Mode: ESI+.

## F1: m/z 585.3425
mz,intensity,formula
463.3215,999,C31H43O3+
153.0912,981,C9H13O2+
255.1747,921,C18H23O+
95.0857,578,C7H11+
567.3330,575,C34H47O7+ loss of H2O
121.1013,530,C9H13+
107.0855,506,C8H11+
119.0857,483,C9H11+
147.1167,467,C11H15+
109.1013,438,C8H13+
Result: Composition C34H49O8+; not identified further. Estimated probability 1.00. Elutes at 10.1 min.

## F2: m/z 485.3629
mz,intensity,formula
467.3524,999,C31H47O3+ loss of H2O
323.2735,432,C24H35+
135.1168,275,C10H15+
201.1638,274,C15H21+
121.1012,262,C9H13+
485.3630,255,C31H49O4+ (precursor)
153.0911,248,C9H13O2+
187.1482,242,C14H19+
241.1953,221,C18H25+
175.1482,198,C13H19+
Result: Composition C31H49O4+; not identified further. Estimated probability 1.00. Elutes at 10.5 min.

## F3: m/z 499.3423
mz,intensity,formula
481.3319,999,C31H45O4+ loss of H2O
499.3431,537,C31H47O5+ (precursor)
273.1853,253,C18H25O2+
153.0912,233,C9H13O2+
463.3214,226,C31H43O3+ loss of 2 H2O
255.1748,120,C18H23O+
355.2637,100,C24H35O2+
201.1275,93,C14H17O+
121.1013,72,C9H13+
327.1958,67,C21H27O3+
Result: Composition C31H47O5+; not identified further. Estimated probability 1.00. Elutes at 10.1 min.

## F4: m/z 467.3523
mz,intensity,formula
467.3528,999,C31H47O3+ (precursor)
323.2736,780,
95.0858,651,C7H11+
121.1014,589,C9H13+
109.1015,578,C8H13+
107.0856,568,C8H11+
135.1169,433,C10H15+
81.0701,420,C6H9+
133.1014,407,C10H13+
119.0857,386,C9H11+
Result: Level 3: related to the [M+H-H2O]+ ion of enoxolone, CC1(C(=O)O)CCC2(C)CCC3(C)C(=CC(=O)C4C5(C)CCC(O)C(C)(C)C5CCC43C)C2C1, with +CH2 (+14.0157 Da). That gives C31H47O3+. The scaffold is a hypothesis. Elutes at 10.4 min.

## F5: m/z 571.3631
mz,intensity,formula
467.3524,999,C31H47O3+
323.2736,633,
201.1638,351,C15H21+
153.0911,349,C9H13O2+
135.1168,347,C10H15+
187.1482,332,C14H19+
121.1012,326,C9H13+
241.1952,310,C18H25+
185.1325,226,C14H17+
133.1012,225,C10H13+
Result: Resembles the [M+H-H2O]+ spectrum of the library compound (C=C(CCC(C)C1CCC2(C)C3=C(CC(O)C12C)C1(C)CCC(OC(=O)CC(=O)O)C(C)(C)C1CC3)C(C)C(=O)O, m/z 555.3680); the precursor differs by +O. That gives C34H51O7+. Probably an extra oxygen (hydroxylated or oxidized form); the site is not known. The scaffold is a hypothesis. Elutes at 10.3 min.

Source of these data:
Source given for the study: environmental samples
MS platform: Q Exactive
Study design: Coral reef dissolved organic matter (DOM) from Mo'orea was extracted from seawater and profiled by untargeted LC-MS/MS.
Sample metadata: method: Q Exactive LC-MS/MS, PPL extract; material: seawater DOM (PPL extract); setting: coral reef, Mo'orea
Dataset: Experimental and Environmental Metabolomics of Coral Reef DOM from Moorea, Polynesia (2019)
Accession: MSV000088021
